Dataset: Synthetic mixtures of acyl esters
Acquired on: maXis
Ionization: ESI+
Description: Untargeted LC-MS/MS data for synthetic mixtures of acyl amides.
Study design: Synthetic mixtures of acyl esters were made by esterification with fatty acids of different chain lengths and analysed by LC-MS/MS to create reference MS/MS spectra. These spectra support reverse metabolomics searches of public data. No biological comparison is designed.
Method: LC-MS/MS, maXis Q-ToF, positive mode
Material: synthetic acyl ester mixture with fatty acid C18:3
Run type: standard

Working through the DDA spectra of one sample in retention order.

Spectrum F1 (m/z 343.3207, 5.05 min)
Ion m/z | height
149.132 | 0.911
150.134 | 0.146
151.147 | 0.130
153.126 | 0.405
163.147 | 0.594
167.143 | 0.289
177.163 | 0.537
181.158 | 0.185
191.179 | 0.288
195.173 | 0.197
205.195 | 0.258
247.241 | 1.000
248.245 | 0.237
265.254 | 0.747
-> C21H43O3+; most likely C21H42O3 as [M+H]+. No structure assigned.
Assigned peaks: 247.241 C18H31+ loss of C3H12O3 | 181.158 C12H21O+ | 177.163 C13H21+ | 167.143 C11H19O+ | 163.147 C12H19+ | 153.126 C10H17O+ | 151.147 C11H19+ | 149.132 C11H17+

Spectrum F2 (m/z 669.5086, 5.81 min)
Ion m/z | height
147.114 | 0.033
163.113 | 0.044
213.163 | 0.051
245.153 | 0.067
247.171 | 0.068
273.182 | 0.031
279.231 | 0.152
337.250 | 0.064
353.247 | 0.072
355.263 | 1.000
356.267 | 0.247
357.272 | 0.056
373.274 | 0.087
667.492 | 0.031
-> C42H69O6+; most likely C42H68O6 as [M+H]+. No structure assigned.
Chance of each structure for C42H68O6 [M+H]+: CCC=CCC=CCC=CCCCCCCCC(=O)OC1CCC2(C)C(C1)CC(O)C1C2CC(O)C2(C)C(C(C)CCC(=O)O)CCC12 (in silico) 21% | none of these 79%
Assigned peaks: 373.274 C24H37O3+ | 355.263 C24H35O2+ | 353.247 C24H33O2+ | 279.231 C18H31O2+ | 245.153 C16H21O2+ | 213.163 C16H21+

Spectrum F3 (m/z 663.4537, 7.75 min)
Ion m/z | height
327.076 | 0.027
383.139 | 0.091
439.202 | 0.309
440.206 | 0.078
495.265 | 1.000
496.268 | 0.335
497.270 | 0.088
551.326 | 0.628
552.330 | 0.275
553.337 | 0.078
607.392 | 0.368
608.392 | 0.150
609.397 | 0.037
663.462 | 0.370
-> [M+H]+ of Tris(2,4-di-tert-butylphenyl)phosphate (C42H63O4P); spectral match. CC(C)(C)c1ccc(OP(=O)(Oc2ccc(C(C)(C)C)cc2C(C)(C)C)Oc2ccc(C(C)(C)C)cc2C(C)(C)C)c(C(C)(C)C)c1.
Assigned peaks: 607.392 C38H56O4P+ loss of C4H8 | 551.326 C34H48O4P+ | 495.265 C30H40O4P+ | 439.202 C26H32O4P+ | 383.139 C22H24O4P+

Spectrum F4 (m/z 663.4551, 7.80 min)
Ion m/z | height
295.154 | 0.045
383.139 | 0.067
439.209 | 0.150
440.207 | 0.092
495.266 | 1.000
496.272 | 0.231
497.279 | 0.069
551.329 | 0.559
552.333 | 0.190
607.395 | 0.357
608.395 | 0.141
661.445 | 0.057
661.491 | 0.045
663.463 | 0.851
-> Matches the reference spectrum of Tris(2,4-di-tert-butylphenyl)phosphate. Formula C42H63O4P, ion [M+H]+, structure CC(C)(C)c1ccc(OP(=O)(Oc2ccc(C(C)(C)C)cc2C(C)(C)C)Oc2ccc(C(C)(C)C)cc2C(C)(C)C)c(C(C)(C)C)c1.
Assigned peaks: 608.395 C38H57O4P+• | 551.329 C34H48O4P+ | 497.279 C30H42O4P+ | 495.266 C30H40O4P+ | 383.139 C22H24O4P+
